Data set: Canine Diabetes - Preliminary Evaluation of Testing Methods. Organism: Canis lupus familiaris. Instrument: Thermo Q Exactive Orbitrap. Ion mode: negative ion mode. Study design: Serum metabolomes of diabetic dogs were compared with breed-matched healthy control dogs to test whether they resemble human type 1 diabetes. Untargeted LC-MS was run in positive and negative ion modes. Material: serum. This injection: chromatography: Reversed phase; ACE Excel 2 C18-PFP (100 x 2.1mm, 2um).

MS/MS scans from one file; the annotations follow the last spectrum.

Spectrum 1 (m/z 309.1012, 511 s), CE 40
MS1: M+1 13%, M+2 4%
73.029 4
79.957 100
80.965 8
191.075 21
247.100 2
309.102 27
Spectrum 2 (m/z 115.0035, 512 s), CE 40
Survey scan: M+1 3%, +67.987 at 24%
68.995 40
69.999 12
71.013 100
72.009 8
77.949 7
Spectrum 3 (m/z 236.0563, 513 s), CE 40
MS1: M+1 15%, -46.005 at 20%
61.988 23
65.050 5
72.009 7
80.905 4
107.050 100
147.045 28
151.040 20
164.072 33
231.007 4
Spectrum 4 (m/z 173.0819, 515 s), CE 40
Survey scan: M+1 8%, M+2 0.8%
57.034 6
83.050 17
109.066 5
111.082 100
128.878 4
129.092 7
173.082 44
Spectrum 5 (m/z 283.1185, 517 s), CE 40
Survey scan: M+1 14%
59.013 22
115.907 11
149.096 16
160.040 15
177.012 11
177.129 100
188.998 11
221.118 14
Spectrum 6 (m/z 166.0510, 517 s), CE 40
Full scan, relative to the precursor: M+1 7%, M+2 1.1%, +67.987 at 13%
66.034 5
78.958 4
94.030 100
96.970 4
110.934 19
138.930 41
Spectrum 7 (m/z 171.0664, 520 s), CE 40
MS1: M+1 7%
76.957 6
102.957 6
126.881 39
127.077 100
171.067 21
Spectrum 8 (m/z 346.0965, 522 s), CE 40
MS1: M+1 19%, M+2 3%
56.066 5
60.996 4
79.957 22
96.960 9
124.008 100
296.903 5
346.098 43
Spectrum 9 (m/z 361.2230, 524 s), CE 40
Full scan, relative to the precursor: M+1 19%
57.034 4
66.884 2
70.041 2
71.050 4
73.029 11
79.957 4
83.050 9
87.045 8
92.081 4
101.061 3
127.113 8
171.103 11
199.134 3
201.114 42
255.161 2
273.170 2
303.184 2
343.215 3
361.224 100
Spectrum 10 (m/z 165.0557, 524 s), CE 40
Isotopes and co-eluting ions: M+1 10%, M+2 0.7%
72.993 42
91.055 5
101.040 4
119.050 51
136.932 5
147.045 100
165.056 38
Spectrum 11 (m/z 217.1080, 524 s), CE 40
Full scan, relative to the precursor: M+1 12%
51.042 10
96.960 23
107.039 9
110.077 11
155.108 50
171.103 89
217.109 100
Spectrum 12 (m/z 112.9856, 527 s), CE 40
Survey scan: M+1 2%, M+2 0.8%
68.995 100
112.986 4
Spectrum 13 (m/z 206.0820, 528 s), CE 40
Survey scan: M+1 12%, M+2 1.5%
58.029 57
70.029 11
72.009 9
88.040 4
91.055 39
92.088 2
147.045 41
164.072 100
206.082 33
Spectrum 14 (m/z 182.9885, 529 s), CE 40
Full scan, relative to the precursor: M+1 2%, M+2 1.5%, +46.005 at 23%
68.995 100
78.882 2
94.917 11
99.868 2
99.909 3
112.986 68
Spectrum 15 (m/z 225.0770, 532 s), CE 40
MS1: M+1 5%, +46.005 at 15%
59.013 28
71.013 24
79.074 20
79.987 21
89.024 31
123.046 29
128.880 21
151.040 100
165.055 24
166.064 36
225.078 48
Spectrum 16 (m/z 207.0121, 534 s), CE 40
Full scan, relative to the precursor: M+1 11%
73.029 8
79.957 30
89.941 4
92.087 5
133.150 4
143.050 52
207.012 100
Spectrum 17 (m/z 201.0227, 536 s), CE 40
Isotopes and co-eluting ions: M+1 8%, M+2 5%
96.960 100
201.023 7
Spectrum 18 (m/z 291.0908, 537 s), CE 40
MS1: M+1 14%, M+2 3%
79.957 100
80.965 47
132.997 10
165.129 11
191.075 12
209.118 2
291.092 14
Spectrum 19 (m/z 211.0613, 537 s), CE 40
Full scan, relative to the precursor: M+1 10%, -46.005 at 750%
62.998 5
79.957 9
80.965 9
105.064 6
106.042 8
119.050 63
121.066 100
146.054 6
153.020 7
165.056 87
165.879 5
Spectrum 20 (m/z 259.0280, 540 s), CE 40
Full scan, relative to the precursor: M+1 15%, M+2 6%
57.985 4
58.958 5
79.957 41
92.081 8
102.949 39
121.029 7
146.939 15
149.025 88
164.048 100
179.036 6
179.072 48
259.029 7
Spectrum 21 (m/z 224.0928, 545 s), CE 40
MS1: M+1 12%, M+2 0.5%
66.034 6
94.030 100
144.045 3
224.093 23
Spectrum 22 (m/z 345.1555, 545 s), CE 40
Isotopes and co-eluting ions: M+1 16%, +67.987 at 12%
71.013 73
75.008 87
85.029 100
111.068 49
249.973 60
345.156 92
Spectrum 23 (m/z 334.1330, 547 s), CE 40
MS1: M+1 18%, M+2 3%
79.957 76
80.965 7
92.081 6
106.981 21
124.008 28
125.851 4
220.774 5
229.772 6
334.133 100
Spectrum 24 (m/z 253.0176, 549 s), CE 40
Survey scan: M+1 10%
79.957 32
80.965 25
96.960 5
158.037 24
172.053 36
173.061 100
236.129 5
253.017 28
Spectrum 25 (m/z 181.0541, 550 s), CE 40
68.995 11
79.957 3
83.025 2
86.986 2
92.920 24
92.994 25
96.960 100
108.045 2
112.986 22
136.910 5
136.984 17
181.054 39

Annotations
1 (309.1012): C12H21O7S-; most likely C12H22O7S as [M-H]-. No structure assigned. Confidence 0.99.
Peak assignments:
309.102: precursor
191.075: C8H15O3S-
80.965: HO3S-
2 (115.0035): The ion is C4H3O4-.
Peak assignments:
71.013: C3H3O2- (loss of CO2)
3 (236.0563): The ion is C11H10NO5-. Likely class: Carboxylic acids and derivatives.
Peak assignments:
164.072: C9H10NO2- (loss of C2O3)
151.040: C8H7O3- (loss of C3H3NO2)
147.045: C9H7O2- (loss of C2H3NO3)
107.050: C7H7O-
72.009: C2H2NO2-
4 (173.0819): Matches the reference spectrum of Suberic acid. Formula C8H14O4, ion [M-H]-, structure O=C(O)CCCCCCC(=O)O. In shorthand, FA 8:1;O2.
Peak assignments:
173.082: precursor
129.092: C7H13O2- (loss of CO2)
111.082: C7H11O- (loss of CH2O3)
109.066: C7H9O- (loss of CH2O2 + H2O)
83.050: C5H7O- (loss of C3H6O3)
57.034: C3H5O-
5 (283.1185): C14H19O6-; most likely C14H20O6 as [M-H]-. No structure assigned.
Peak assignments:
221.118: C13H17O3- (loss of CH2O3)
177.129: C12H17O-
149.096: C10H13O-
59.013: C2H3O2-
6 (166.0510): C8H8NO3-; most likely C8H9NO3 as [M-H]-. No structure assigned. Confidence 0.95.
Peak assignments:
94.030: C5H4NO- (loss of C3H4O2)
66.034: C4H4N-
7 (171.0664): C8H11O4-; most likely C8H12O4 as [M-H]-. No structure assigned. Confidence 0.98.
Peak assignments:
171.067: precursor
127.077: C7H11O2- (loss of CO2)
Candidates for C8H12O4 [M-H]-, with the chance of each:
1,4-Cyclohexanedicarboxylic acid, O=C(O)C1CCC(C(=O)O)CC1 20%
cyclohexane-1,1-dicarboxylic acid, O=C(O)C1(C(=O)O)CCCCC1 7%
1,2-Cyclohexanedicarboxylic acid, O=C(O)C1CCCCC1C(=O)O 6%
1,3-Cyclohexanedicarboxylic acid, O=C(O)C1CCCC(C(=O)O)C1 5%
none of these 62%
8 (346.0965): Formula C14H21NO7S ([M-H]-), rings plus double bonds: 5. No structure assigned.
Peak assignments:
346.098: precursor
124.008: C2H6NO3S-
96.960: HO4S-
9 (361.2230): C18H33O7-; most likely C18H34O7 as [M-H]-. No structure assigned. Confidence 0.98.
Peak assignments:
361.224: precursor
273.170: C14H25O5- (loss of C4H8O2)
201.114: C10H17O4-
199.134: C11H19O3-
171.103: C9H15O3-
127.113: C8H15O-
101.061: C5H9O2-
87.045: C4H7O2-
83.050: C5H7O-
73.029: C3H5O2-
71.050: C4H7O-
57.034: C3H5O-
10 (165.0557): Neutral formula C9H10O3 ([M-H]-); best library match 3-phenyllactic acid, SMILES O=C(O)C(O)Cc1ccccc1.
Peak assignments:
165.056: precursor
147.045: C9H7O2- (loss of H2O)
119.050: C8H7O- (loss of CH2O2)
101.040: C8H5- (loss of CH2O2 + H2O)
91.055: C7H7- (*Cc1ccccc1)
72.993: C2HO3- (loss of C7H8)
11 (217.1080): The ion is C10H17O5-. Confidence 0.99.
Peak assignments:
217.109: precursor
171.103: C9H15O3- (loss of CH2O2)
155.108: C9H15O2- (loss of CH2O3)
12 (112.9856): The ion is C2F3O2-. Possibly formed in the source. Confidence 0.97.
Peak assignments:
112.986: precursor
68.995: CF3- (loss of CO2)
13 (206.0820): C11H13NO3, seen as [M-H]-. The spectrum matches N-acetylphenylalanine, c1cccc(CC(NC(C)=O)C(=O)O)c1 (MSI level 2).
Peak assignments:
206.082: precursor
164.072: C9H10NO2- (loss of C2H2O)
147.045: C9H7O2- (*C(Cc1ccccc1)C(=O)O)
91.055: C7H7- (*Cc1ccccc1)
72.009: C2H2NO2-
70.029: C3H4NO-
58.029: C2H4NO-
14 (182.9885): The ion is C3HF6O2-.
Peak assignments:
112.986: C2F3O2- (loss of CHF3)
68.995: CF3-
15 (225.0770): The ion is C11H13O5-. Confidence 0.99.
Peak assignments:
225.078: precursor
166.064: C9H10O3-•
165.055: C9H9O3- (loss of C2H4O2)
151.040: C8H7O3- (loss of C3H6O2)
123.046: C7H7O2-
89.024: C3H5O3-
71.013: C3H3O2-
59.013: C2H3O2-
16 (207.0121): C10H7O3S-; most likely C10H8O3S as [M-H]-. No structure assigned.
Peak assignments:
207.012: precursor
143.050: C10H7O- (loss of O2S)
Candidates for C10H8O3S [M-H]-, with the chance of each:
2-Naphthalenesulfonic acid, O=S(=O)(O)c1ccc2ccccc2c1 30%
1-naphthalenesulfonate, O=S(=O)(O)c1cccc2ccccc12 20%
none of these 50%
17 (201.0227): The ion is C8H9O4S-.
Peak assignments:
201.023: precursor
96.960: HO4S-
18 (291.0908): C12H19O6S-; most likely C12H20O6S as [M-H]-. No structure assigned.
Peak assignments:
291.092: precursor
191.075: C8H15O3S-
165.129: C11H17O-
132.997: C4H5O3S-
80.965: HO3S-
19 (211.0613): The ion is C10H11O5-.
Peak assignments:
165.056: C9H9O3- (loss of CH2O2)
121.066: C8H9O- (loss of C2H2O4)
119.050: C8H7O- (loss of C2H4O4)
20 (259.0280): C10H11O6S-; most likely C10H12O6S as [M-H]-. No structure assigned.
Peak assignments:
259.029: precursor
179.072: C10H11O3- (loss of SO3)
179.036: C9H7O4- (loss of CH4O2S)
164.048: C9H8O3-•
149.025: C8H5O3-
121.029: C7H5O2-
21 (224.0928): C11H14NO4-; most likely C11H15NO4 as [M-H]-. No structure assigned. Confidence 0.83.
Peak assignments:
224.093: precursor
94.030: C5H4NO-
66.034: C4H4N-
22 (345.1555): The ion is C16H25O8-. Confidence 0.92.
Peak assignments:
345.156: precursor
85.029: C4H5O2-
75.008: C2H3O3-
71.013: C3H3O2-
23 (334.1330): C14H24NO6S-; most likely C14H25NO6S as [M-H]-. No structure assigned.
Peak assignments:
334.133: precursor
124.008: C2H6NO3S-
106.981: C2H3O3S-
80.965: HO3S-
24 (253.0176): C11H9O5S-; most likely C11H10O5S as [M-H]-. No structure assigned. Confidence 0.98.
Peak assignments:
253.017: precursor
173.061: C11H9O2- (loss of SO3)
172.053: C11H8O2-•
158.037: C10H6O2-•
96.960: HO4S-
80.965: HO3S-
Candidates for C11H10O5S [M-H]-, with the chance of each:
Cc1cc(OS(=O)(=O)O)c2ccccc2c1O (in silico) 15%
1,4-dihydroxy-3-methylnaphthalene-2-sulfonic acid, Cc1c(S(=O)(=O)O)c(O)c2ccccc2c1O 6%
menadione sulfonic acid, CC1(S(=O)(=O)O)CC(=O)c2ccccc2C1=O 4%
(4-hydroxy-2-methylnaphthalen-1-yl) hydrogen sulfate, Cc1cc(O)c2ccccc2c1OS(=O)(=O)O (in silico) 3%
none of these 72%
25 (181.0541): The ion is C6H13O4S-. Likely class: Organic sulfuric acids and derivatives.
Peak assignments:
181.054: precursor
96.960: HO4S- (loss of C6H12)
